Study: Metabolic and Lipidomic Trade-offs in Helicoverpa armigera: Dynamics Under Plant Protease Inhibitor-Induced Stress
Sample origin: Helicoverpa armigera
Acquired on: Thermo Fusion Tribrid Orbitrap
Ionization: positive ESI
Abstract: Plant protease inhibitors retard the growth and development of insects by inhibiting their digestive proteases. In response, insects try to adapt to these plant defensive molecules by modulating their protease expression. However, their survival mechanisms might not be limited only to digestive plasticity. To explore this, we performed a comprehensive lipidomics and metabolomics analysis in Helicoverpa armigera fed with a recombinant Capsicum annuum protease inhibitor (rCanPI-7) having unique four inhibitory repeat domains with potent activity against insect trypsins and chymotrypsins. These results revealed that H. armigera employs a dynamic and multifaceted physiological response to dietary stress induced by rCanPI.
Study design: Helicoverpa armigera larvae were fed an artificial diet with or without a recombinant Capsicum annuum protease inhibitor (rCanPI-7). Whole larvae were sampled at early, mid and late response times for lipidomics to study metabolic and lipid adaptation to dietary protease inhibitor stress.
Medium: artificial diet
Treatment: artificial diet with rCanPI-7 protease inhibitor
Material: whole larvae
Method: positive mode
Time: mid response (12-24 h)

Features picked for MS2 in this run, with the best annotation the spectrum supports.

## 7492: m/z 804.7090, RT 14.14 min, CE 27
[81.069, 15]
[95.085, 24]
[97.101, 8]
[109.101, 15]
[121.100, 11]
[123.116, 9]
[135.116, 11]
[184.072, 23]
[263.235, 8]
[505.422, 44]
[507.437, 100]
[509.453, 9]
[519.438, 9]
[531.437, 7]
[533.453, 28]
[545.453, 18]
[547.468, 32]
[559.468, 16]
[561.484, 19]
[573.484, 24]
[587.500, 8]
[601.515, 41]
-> Likely formula C50H90O6 ([M+NH4]+, ion C50H94NO6+). Class: Glycerolipids.
Fragment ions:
- 601.515 C39H69O4+
- 587.500 C38H67O4+
- 573.484 C37H65O4+
- 561.484 C36H65O4+
- 559.468 C36H63O4+
- 547.468 C35H63O4+
- 545.453 C35H61O4+
- 533.453 C34H61O4+
- 531.437 C34H59O4+
- 519.438 C33H59O4+
- 509.453 C32H61O4+
- 507.437 C32H59O4+
- 505.422 C32H57O4+
- 263.235 C18H31O+
- 135.116 C10H15+
- 123.116 C9H15+
- 121.100 C9H13+
- 109.101 C8H13+
- 97.101 C7H13+
- 95.085 C7H11+
- 81.069 C6H9+

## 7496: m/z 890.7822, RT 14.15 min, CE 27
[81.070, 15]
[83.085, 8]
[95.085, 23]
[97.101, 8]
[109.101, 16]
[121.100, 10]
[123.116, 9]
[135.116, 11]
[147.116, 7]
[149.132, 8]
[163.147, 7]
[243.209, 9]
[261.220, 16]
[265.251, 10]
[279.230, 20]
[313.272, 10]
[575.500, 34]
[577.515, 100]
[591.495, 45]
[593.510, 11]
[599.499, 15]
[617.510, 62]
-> Tentative composition C55H104NO7+.
Fragment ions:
- 617.510 C39H69O5+
- 593.510 C37H69O5+
- 591.495 C37H67O5+
- 577.515 C37H69O4+
- 575.500 C37H67O4+
- 313.272 C19H37O3+
- 279.230 C18H31O2+
- 265.251 C18H33O+
- 261.220 C18H29O+
- 243.209 C18H27+
- 163.147 C12H19+
- 149.132 C11H17+
- 147.116 C11H15+
- 135.116 C10H15+
- 123.116 C9H15+
- 121.100 C9H13+
- 109.101 C8H13+
- 97.101 C7H13+
- 95.085 C7H11+
- 83.085 C6H11+
- 81.070 C6H9+

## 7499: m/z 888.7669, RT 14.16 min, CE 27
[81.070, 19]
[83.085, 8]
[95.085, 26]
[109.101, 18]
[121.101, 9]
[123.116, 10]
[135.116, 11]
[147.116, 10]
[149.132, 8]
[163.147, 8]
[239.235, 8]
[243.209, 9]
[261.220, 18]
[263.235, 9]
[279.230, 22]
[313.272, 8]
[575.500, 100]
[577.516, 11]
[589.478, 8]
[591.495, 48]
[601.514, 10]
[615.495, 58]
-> Tentative composition C55H102NO7+.
Fragment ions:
- 615.495 C39H67O5+
- 601.514 C39H69O4+
- 591.495 C37H67O5+
- 589.478 C37H65O5+
- 577.516 C37H69O4+
- 575.500 C37H67O4+
- 313.272 C19H37O3+
- 279.230 C18H31O2+
- 263.235 C18H31O+
- 261.220 C18H29O+
- 243.209 C18H27+
- 239.235 C16H31O+
- 163.147 C12H19+
- 149.132 C11H17+
- 147.116 C11H15+
- 135.116 C10H15+
- 123.116 C9H15+
- 121.101 C9H13+
- 109.101 C8H13+
- 95.085 C7H11+
- 83.085 C6H11+
- 81.070 C6H9+

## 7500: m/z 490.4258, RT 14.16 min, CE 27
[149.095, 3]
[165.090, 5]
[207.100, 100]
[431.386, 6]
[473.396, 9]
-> [M+NH4]+ of C31H52O3: alpha-TOCHOPHERYL ACETATE, CC(=O)Oc1c(C)c(C)c2c(c1C)CCC(C)(CCCC(C)CCCC(C)CCCC(C)C)O2, or an isomer much like it. Class: Prenol lipids.
Chance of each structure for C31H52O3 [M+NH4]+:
- alpha-TOCHOPHERYL ACETATE, CC(=O)Oc1c(C)c(C)c2c(c1C)CCC(C)(CCCC(C)CCCC(C)CCCC(C)C)O2 (39%)
- CCCCCCCCCCCCCCCCC1(C)CCc2c(C)c(OC(C)=O)c(C)c(C)c2O1 (5%)
- CC(=O)Oc1c(C)c(C)c2c(c1C)CCC(C)(CCCCC(C)CCCC(C)CCC(C)C)O2 (4%)
- CCC(C)CCCC(C)CCCC(C)CCC1(C)CCc2c(C)c(OC(C)=O)c(C)c(C)c2O1 (3%)
- CCC(CCCC(C)CCCC(C)C)CCC1(C)CCc2c(C)c(OC(C)=O)c(C)c(C)c2O1 (3%)
- other (46%)
Fragment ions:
- 473.396 C31H53O3+ loss of NH3
- 431.386 C29H51O2+ loss of C2H5NO
- 207.100 C12H15O3+
- 165.090 C10H13O2+

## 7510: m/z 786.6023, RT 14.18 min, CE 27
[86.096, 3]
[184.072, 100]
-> The ion is C44H85NO8P+. Class: Glycerophospholipids.
Fragment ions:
- 184.072 C5H15NO4P+

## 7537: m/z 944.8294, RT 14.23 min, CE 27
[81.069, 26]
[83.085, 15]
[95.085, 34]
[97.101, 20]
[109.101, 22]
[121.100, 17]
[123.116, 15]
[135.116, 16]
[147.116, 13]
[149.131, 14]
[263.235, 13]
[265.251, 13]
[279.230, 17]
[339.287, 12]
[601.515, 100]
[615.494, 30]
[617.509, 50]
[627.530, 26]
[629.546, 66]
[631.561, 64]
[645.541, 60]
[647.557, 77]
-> Tentative composition C59H110NO7+.
Fragment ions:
- 647.557 C41H75O5+
- 645.541 C41H73O5+
- 631.561 C41H75O4+
- 629.546 C41H73O4+
- 627.530 C41H71O4+
- 617.509 C39H69O5+
- 615.494 C39H67O5+
- 601.515 C39H69O4+
- 339.287 C21H39O3+
- 279.230 C18H31O2+
- 265.251 C18H33O+
- 263.235 C18H31O+
- 149.131 C11H17+
- 147.116 C11H15+
- 135.116 C10H15+
- 123.116 C9H15+
- 121.100 C9H13+
- 109.101 C8H13+
- 97.101 C7H13+
- 95.085 C7H11+
- 83.085 C6H11+
- 81.069 C6H9+

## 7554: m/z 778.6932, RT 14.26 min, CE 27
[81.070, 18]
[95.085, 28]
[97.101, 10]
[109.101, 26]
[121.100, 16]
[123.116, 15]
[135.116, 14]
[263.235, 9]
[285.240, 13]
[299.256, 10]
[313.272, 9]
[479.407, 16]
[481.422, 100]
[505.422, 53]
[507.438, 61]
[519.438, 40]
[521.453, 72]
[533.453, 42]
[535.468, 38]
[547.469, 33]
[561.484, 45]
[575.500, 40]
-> Likely formula C48H88O6 ([M+NH4]+, ion C48H92NO6+). Class: Glycerolipids.
Fragment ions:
- 575.500 C37H67O4+
- 561.484 C36H65O4+
- 547.469 C35H63O4+
- 535.468 C34H63O4+
- 533.453 C34H61O4+
- 521.453 C33H61O4+
- 519.438 C33H59O4+
- 507.438 C32H59O4+
- 505.422 C32H57O4+
- 481.422 C30H57O4+
- 479.407 C30H55O4+
- 313.272 C19H37O3+
- 299.256 C18H35O3+
- 285.240 C17H33O3+
- 263.235 C18H31O+
- 135.116 C10H15+
- 123.116 C9H15+
- 121.100 C9H13+
- 109.101 C8H13+
- 97.101 C7H13+
- 95.085 C7H11+
- 81.070 C6H9+

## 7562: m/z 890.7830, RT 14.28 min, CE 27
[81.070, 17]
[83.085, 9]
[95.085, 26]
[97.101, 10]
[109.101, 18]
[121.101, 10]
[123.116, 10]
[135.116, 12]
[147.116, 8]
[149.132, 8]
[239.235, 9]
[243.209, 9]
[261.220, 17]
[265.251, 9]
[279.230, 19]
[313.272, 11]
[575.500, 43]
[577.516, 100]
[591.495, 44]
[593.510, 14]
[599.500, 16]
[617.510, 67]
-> Tentative composition C55H104NO7+.
Fragment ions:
- 617.510 C39H69O5+
- 593.510 C37H69O5+
- 591.495 C37H67O5+
- 577.516 C37H69O4+
- 575.500 C37H67O4+
- 313.272 C19H37O3+
- 279.230 C18H31O2+
- 265.251 C18H33O+
- 261.220 C18H29O+
- 243.209 C18H27+
- 239.235 C16H31O+
- 149.132 C11H17+
- 147.116 C11H15+
- 135.116 C10H15+
- 123.116 C9H15+
- 121.101 C9H13+
- 109.101 C8H13+
- 97.101 C7H13+
- 95.085 C7H11+
- 83.085 C6H11+
- 81.070 C6H9+

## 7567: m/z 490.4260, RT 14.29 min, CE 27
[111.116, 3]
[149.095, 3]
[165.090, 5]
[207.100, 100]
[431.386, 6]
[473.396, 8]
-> [M+NH4]+ of C31H52O3: alpha-TOCHOPHERYL ACETATE, CC(=O)Oc1c(C)c(C)c2c(c1C)CCC(C)(CCCC(C)CCCC(C)CCCC(C)C)O2, or an isomer much like it. Class: Prenol lipids.
Chance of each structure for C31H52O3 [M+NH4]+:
- alpha-TOCHOPHERYL ACETATE, CC(=O)Oc1c(C)c(C)c2c(c1C)CCC(C)(CCCC(C)CCCC(C)CCCC(C)C)O2 (39%)
- CCCCCCCCCCCCCCCCC1(C)CCc2c(C)c(OC(C)=O)c(C)c(C)c2O1 (5%)
- CC(=O)Oc1c(C)c(C)c2c(c1C)CCC(C)(CCCCC(C)CCCC(C)CCC(C)C)O2 (4%)
- CCC(C)CCCC(C)CCCC(C)CCC1(C)CCc2c(C)c(OC(C)=O)c(C)c(C)c2O1 (3%)
- CCC(CCCC(C)CCCC(C)C)CCC1(C)CCc2c(C)c(OC(C)=O)c(C)c(C)c2O1 (3%)
- other (46%)
Fragment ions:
- 473.396 C31H53O3+ loss of NH3
- 431.386 C29H51O2+ loss of C2H5NO
- 207.100 C12H15O3+
- 165.090 C10H13O2+

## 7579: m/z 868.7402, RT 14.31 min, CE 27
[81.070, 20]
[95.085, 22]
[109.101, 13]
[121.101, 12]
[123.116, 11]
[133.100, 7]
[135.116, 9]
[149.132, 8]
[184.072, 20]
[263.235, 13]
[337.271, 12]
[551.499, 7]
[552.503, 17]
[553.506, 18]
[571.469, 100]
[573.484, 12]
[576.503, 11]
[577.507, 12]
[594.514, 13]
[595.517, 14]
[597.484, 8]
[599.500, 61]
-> Likely formula C55H94O6 ([M+NH4]+, ion C55H98NO6+). Class: Glycerolipids.
Fragment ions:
- 599.500 C39H67O4+
- 597.484 C39H65O4+
- 573.484 C37H65O4+
- 571.469 C37H63O4+
- 551.499 C35H67O4+
- 337.271 C21H37O3+
- 263.235 C18H31O+
- 149.132 C11H17+
- 135.116 C10H15+
- 133.100 C10H13+
- 123.116 C9H15+
- 121.101 C9H13+
- 109.101 C8H13+
- 95.085 C7H11+
- 81.070 C6H9+

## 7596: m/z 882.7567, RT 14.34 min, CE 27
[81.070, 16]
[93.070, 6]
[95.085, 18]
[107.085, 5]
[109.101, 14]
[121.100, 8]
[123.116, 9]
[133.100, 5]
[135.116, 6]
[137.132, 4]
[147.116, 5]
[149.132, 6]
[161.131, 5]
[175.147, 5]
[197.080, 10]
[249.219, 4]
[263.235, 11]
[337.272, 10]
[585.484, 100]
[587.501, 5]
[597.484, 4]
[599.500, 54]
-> Likely formula C56H96O6 ([M+NH4]+, ion C56H100NO6+). Class: Glycerolipids.
Fragment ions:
- 599.500 C39H67O4+
- 597.484 C39H65O4+
- 587.501 C38H67O4+
- 585.484 C38H65O4+
- 337.272 C21H37O3+
- 263.235 C18H31O+
- 249.219 C17H29O+
- 197.080 C10H13O4+
- 175.147 C13H19+
- 161.131 C12H17+
- 149.132 C11H17+
- 147.116 C11H15+
- 137.132 C10H17+
- 135.116 C10H15+
- 133.100 C10H13+
- 123.116 C9H15+
- 121.100 C9H13+
- 109.101 C8H13+
- 107.085 C8H11+
- 95.085 C7H11+
- 93.070 C7H9+
- 81.070 C6H9+

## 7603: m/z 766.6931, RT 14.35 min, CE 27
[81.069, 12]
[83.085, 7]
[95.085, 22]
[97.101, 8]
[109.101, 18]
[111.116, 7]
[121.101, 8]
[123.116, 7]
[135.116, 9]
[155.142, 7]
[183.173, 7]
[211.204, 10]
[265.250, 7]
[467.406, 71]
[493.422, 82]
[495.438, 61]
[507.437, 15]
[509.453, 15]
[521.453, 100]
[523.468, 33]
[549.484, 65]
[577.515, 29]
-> Likely formula C47H88O6 ([M+NH4]+, ion C47H92NO6+). Class: Glycerolipids.
Fragment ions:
- 577.515 C37H69O4+
- 549.484 C35H65O4+
- 523.468 C33H63O4+
- 521.453 C33H61O4+
- 509.453 C32H61O4+
- 507.437 C32H59O4+
- 495.438 C31H59O4+
- 493.422 C31H57O4+
- 467.406 C29H55O4+
- 265.250 C18H33O+
- 211.204 C14H27O+
- 183.173 C12H23O+
- 155.142 C10H19O+
- 135.116 C10H15+
- 123.116 C9H15+
- 121.101 C9H13+
- 111.116 C8H15+
- 109.101 C8H13+
- 97.101 C7H13+
- 95.085 C7H11+
- 83.085 C6H11+
- 81.069 C6H9+

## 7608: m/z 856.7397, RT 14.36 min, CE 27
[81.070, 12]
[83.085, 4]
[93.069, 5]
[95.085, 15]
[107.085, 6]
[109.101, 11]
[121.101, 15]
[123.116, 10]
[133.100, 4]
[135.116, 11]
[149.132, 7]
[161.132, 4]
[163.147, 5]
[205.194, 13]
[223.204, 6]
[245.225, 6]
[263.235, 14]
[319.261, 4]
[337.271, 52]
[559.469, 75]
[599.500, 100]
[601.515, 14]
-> Likely formula C54H94O6 ([M+NH4]+, ion C54H98NO6+). Class: Glycerolipids.
Fragment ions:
- 601.515 C39H69O4+
- 599.500 C39H67O4+
- 559.469 C36H63O4+
- 337.271 C21H37O3+
- 263.235 C18H31O+
- 245.225 C18H29+
- 223.204 C15H27O+
- 205.194 C15H25+
- 163.147 C12H19+
- 161.132 C12H17+
- 149.132 C11H17+
- 135.116 C10H15+
- 123.116 C9H15+
- 121.101 C9H13+
- 109.101 C8H13+
- 107.085 C8H11+
- 95.085 C7H11+
- 93.069 C7H9+
- 83.085 C6H11+
- 81.070 C6H9+

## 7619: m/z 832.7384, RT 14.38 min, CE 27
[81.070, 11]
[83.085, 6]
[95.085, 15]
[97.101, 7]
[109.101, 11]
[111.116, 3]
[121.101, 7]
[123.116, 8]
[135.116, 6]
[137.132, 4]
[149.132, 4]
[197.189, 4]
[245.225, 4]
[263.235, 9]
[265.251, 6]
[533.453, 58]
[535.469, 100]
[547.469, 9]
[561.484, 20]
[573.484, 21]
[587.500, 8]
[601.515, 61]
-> Likely formula C52H94O6 ([M+NH4]+, ion C52H98NO6+). Class: Glycerolipids.
Fragment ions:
- 601.515 C39H69O4+
- 587.500 C38H67O4+
- 573.484 C37H65O4+
- 561.484 C36H65O4+
- 547.469 C35H63O4+
- 535.469 C34H63O4+
- 533.453 C34H61O4+
- 265.251 C18H33O+
- 263.235 C18H31O+
- 197.189 C13H25O+
- 137.132 C10H17+
- 135.116 C10H15+
- 123.116 C9H15+
- 121.101 C9H13+
- 109.101 C8H13+
- 97.101 C7H13+
- 95.085 C7H11+
- 83.085 C6H11+
- 81.070 C6H9+

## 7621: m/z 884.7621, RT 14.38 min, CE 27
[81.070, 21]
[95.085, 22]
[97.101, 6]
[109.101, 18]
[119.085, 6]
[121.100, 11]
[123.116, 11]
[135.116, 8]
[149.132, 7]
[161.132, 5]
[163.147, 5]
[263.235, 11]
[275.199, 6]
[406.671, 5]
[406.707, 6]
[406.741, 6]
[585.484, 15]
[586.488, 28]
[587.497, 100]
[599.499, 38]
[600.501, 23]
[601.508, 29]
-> The ion is C56H102NO6+. Class: Glycerolipids.
Fragment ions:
- 600.501 C38H66NO4+
- 599.499 C39H67O4+
- 587.497 C38H67O4+
- 585.484 C38H65O4+
- 275.199 C18H27O2+
- 263.235 C18H31O+
- 163.147 C12H19+
- 161.132 C12H17+
- 149.132 C11H17+
- 135.116 C10H15+
- 123.116 C9H15+
- 121.100 C9H13+
- 119.085 C9H11+
- 109.101 C8H13+
- 97.101 C7H13+
- 95.085 C7H11+
- 81.070 C6H9+

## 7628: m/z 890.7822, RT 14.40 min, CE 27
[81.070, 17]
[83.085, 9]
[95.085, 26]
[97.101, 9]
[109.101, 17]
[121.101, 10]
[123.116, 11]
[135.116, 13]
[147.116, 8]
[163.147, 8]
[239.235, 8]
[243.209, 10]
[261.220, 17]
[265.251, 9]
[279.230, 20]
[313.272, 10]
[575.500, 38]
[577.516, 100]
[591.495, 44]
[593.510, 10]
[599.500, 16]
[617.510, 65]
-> Tentative composition C55H104NO7+.
Fragment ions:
- 617.510 C39H69O5+
- 593.510 C37H69O5+
- 591.495 C37H67O5+
- 577.516 C37H69O4+
- 575.500 C37H67O4+
- 313.272 C19H37O3+
- 279.230 C18H31O2+
- 265.251 C18H33O+
- 261.220 C18H29O+
- 243.209 C18H27+
- 239.235 C16H31O+
- 163.147 C12H19+
- 147.116 C11H15+
- 135.116 C10H15+
- 123.116 C9H15+
- 121.101 C9H13+
- 109.101 C8H13+
- 97.101 C7H13+
- 95.085 C7H11+
- 83.085 C6H11+
- 81.070 C6H9+

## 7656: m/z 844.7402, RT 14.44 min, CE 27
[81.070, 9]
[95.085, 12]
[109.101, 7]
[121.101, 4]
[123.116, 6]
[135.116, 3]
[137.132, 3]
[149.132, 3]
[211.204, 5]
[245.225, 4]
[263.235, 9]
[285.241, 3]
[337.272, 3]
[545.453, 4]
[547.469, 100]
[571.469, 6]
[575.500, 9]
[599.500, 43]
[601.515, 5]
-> Likely formula C53H94O6 ([M+NH4]+, ion C53H98NO6+). Class: Glycerolipids.
Fragment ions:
- 601.515 C39H69O4+
- 599.500 C39H67O4+
- 575.500 C37H67O4+
- 571.469 C37H63O4+
- 547.469 C35H63O4+
- 545.453 C35H61O4+
- 263.235 C18H31O+
- 211.204 C14H27O+
- 123.116 C9H15+
- 121.101 C9H13+
- 109.101 C8H13+
- 95.085 C7H11+
- 81.070 C6H9+

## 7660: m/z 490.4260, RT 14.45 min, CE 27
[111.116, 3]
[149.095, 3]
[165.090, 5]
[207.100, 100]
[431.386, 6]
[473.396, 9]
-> [M+NH4]+ of C31H52O3: alpha-TOCHOPHERYL ACETATE, CC(=O)Oc1c(C)c(C)c2c(c1C)CCC(C)(CCCC(C)CCCC(C)CCCC(C)C)O2, or an isomer much like it. Class: Prenol lipids.
Chance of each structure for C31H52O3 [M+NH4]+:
- alpha-TOCHOPHERYL ACETATE, CC(=O)Oc1c(C)c(C)c2c(c1C)CCC(C)(CCCC(C)CCCC(C)CCCC(C)C)O2 (39%)
- CCCCCCCCCCCCCCCCC1(C)CCc2c(C)c(OC(C)=O)c(C)c(C)c2O1 (5%)
- CC(=O)Oc1c(C)c(C)c2c(c1C)CCC(C)(CCCCC(C)CCCC(C)CCC(C)C)O2 (4%)
- CCC(C)CCCC(C)CCCC(C)CCC1(C)CCc2c(C)c(OC(C)=O)c(C)c(C)c2O1 (3%)
- CCC(CCCC(C)CCCC(C)C)CCC1(C)CCc2c(C)c(OC(C)=O)c(C)c(C)c2O1 (3%)
- other (46%)
Fragment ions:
- 473.396 C31H53O3+ loss of NH3
- 431.386 C29H51O2+ loss of C2H5NO
- 207.100 C12H15O3+
- 165.090 C10H13O2+

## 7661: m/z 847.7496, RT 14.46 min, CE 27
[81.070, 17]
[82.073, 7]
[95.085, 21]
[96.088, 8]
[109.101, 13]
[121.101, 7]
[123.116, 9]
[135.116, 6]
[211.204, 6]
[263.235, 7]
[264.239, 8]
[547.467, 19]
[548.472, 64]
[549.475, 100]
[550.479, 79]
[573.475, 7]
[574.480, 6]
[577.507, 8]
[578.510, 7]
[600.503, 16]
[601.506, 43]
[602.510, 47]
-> The ion is C52H99N2O6+. This ion alone may not settle the call.
Fragment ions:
- 602.510 C38H68NO4+
- 601.506 C34H69N2O6+
- 578.510 C36H68NO4+
- 577.507 C32H69N2O6+
- 574.480 C36H64NO4+
- 573.475 C32H65N2O6+
- 550.479 C34H64NO4+
- 549.475 C30H65N2O6+
- 263.235 C18H31O+
- 211.204 C14H27O+
- 135.116 C10H15+
- 123.116 C9H15+
- 121.101 C9H13+
- 109.101 C8H13+
- 95.085 C7H11+
- 81.070 C6H9+

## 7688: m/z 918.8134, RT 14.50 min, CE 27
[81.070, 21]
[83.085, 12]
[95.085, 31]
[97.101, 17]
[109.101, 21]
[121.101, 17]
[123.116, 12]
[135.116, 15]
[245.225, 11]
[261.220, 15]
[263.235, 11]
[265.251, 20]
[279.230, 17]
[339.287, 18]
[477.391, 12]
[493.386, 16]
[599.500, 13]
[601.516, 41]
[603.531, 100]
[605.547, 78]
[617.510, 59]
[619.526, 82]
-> Likely formula C57H104O7 ([M+NH4]+, ion C57H108NO7+). Class: Glycerolipids.
Fragment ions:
- 619.526 C39H71O5+
- 617.510 C39H69O5+
- 605.547 C39H73O4+
- 603.531 C39H71O4+
- 601.516 C39H69O4+
- 477.391 C30H53O4+
- 339.287 C21H39O3+
- 279.230 C18H31O2+
- 265.251 C18H33O+
- 263.235 C18H31O+
- 261.220 C18H29O+
- 245.225 C18H29+
- 135.116 C10H15+
- 123.116 C9H15+
- 121.101 C9H13+
- 109.101 C8H13+
- 97.101 C7H13+
- 95.085 C7H11+
- 83.085 C6H11+
- 81.070 C6H9+

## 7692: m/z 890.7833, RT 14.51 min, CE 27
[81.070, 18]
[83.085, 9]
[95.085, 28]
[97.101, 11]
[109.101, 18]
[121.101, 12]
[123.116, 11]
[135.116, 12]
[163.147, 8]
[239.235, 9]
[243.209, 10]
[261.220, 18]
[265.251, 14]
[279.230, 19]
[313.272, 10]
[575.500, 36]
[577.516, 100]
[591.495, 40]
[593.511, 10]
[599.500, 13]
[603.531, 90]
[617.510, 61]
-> Likely formula C55H100O7 ([M+NH4]+, ion C55H104NO7+). Class: Glycerolipids.
Fragment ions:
- 617.510 C39H69O5+
- 603.531 C39H71O4+
- 593.511 C37H69O5+
- 591.495 C37H67O5+
- 577.516 C37H69O4+
- 575.500 C37H67O4+
- 313.272 C19H37O3+
- 279.230 C18H31O2+
- 265.251 C18H33O+
- 261.220 C18H29O+
- 243.209 C18H27+
- 239.235 C16H31O+
- 163.147 C12H19+
- 135.116 C10H15+
- 123.116 C9H15+
- 121.101 C9H13+
- 109.101 C8H13+
- 97.101 C7H13+
- 95.085 C7H11+
- 83.085 C6H11+
- 81.070 C6H9+

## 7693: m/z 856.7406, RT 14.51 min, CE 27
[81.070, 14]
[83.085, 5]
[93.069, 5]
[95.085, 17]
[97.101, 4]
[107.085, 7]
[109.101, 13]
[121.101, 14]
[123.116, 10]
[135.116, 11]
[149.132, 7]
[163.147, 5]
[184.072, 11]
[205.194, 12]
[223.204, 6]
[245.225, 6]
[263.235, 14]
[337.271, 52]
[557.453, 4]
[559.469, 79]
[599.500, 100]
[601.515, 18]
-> Likely formula C54H94O6 ([M+NH4]+, ion C54H98NO6+). Class: Glycerolipids.
Fragment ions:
- 601.515 C39H69O4+
- 599.500 C39H67O4+
- 559.469 C36H63O4+
- 557.453 C36H61O4+
- 337.271 C21H37O3+
- 263.235 C18H31O+
- 245.225 C18H29+
- 223.204 C15H27O+
- 205.194 C15H25+
- 163.147 C12H19+
- 149.132 C11H17+
- 135.116 C10H15+
- 123.116 C9H15+
- 121.101 C9H13+
- 109.101 C8H13+
- 107.085 C8H11+
- 95.085 C7H11+
- 93.069 C7H9+
- 83.085 C6H11+
- 81.070 C6H9+

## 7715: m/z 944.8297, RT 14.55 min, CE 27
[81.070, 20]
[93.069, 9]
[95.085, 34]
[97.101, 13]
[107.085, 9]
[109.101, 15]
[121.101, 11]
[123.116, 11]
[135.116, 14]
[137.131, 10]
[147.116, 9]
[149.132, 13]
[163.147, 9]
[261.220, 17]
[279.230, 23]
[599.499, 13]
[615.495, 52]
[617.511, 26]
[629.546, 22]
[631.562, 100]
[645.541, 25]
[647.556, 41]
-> Tentative composition C59H110NO7+.
Fragment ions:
- 647.556 C41H75O5+
- 645.541 C41H73O5+
- 631.562 C41H75O4+
- 629.546 C41H73O4+
- 617.511 C39H69O5+
- 615.495 C39H67O5+
- 599.499 C39H67O4+
- 279.230 C18H31O2+
- 261.220 C18H29O+
- 163.147 C12H19+
- 149.132 C11H17+
- 147.116 C11H15+
- 137.131 C10H17+
- 135.116 C10H15+
- 123.116 C9H15+
- 121.101 C9H13+
- 109.101 C8H13+
- 107.085 C8H11+
- 97.101 C7H13+
- 95.085 C7H11+
- 93.069 C7H9+
- 81.070 C6H9+

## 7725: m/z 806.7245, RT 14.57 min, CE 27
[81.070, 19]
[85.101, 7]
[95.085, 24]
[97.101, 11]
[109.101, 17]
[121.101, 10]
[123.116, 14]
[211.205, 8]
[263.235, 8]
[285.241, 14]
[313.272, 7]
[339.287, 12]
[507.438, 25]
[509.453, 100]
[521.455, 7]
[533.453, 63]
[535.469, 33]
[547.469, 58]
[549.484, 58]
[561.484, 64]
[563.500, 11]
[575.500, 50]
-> Tentative composition C50H96NO6+.
Fragment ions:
- 575.500 C37H67O4+
- 563.500 C36H67O4+
- 561.484 C36H65O4+
- 549.484 C35H65O4+
- 547.469 C35H63O4+
- 535.469 C34H63O4+
- 533.453 C34H61O4+
- 521.455 C33H61O4+
- 509.453 C32H61O4+
- 507.438 C32H59O4+
- 339.287 C21H39O3+
- 313.272 C19H37O3+
- 285.241 C17H33O3+
- 263.235 C18H31O+
- 211.205 C14H27O+
- 123.116 C9H15+
- 121.101 C9H13+
- 109.101 C8H13+
- 97.101 C7H13+
- 95.085 C7H11+
- 85.101 C6H13+
- 81.070 C6H9+

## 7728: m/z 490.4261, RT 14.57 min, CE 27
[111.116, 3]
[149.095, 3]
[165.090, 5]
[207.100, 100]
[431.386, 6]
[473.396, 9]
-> [M+NH4]+ of C31H52O3: alpha-TOCHOPHERYL ACETATE, CC(=O)Oc1c(C)c(C)c2c(c1C)CCC(C)(CCCC(C)CCCC(C)CCCC(C)C)O2, or an isomer much like it. Class: Prenol lipids.
Chance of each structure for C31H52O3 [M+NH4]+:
- alpha-TOCHOPHERYL ACETATE, CC(=O)Oc1c(C)c(C)c2c(c1C)CCC(C)(CCCC(C)CCCC(C)CCCC(C)C)O2 (39%)
- CCCCCCCCCCCCCCCCC1(C)CCc2c(C)c(OC(C)=O)c(C)c(C)c2O1 (5%)
- CC(=O)Oc1c(C)c(C)c2c(c1C)CCC(C)(CCCCC(C)CCCC(C)CCC(C)C)O2 (4%)
- CCC(C)CCCC(C)CCCC(C)CCC1(C)CCc2c(C)c(OC(C)=O)c(C)c(C)c2O1 (3%)
- CCC(CCCC(C)CCCC(C)C)CCC1(C)CCc2c(C)c(OC(C)=O)c(C)c(C)c2O1 (3%)
- other (46%)
Fragment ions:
- 473.396 C31H53O3+ loss of NH3
- 431.386 C29H51O2+ loss of C2H5NO
- 207.100 C12H15O3+
- 165.090 C10H13O2+
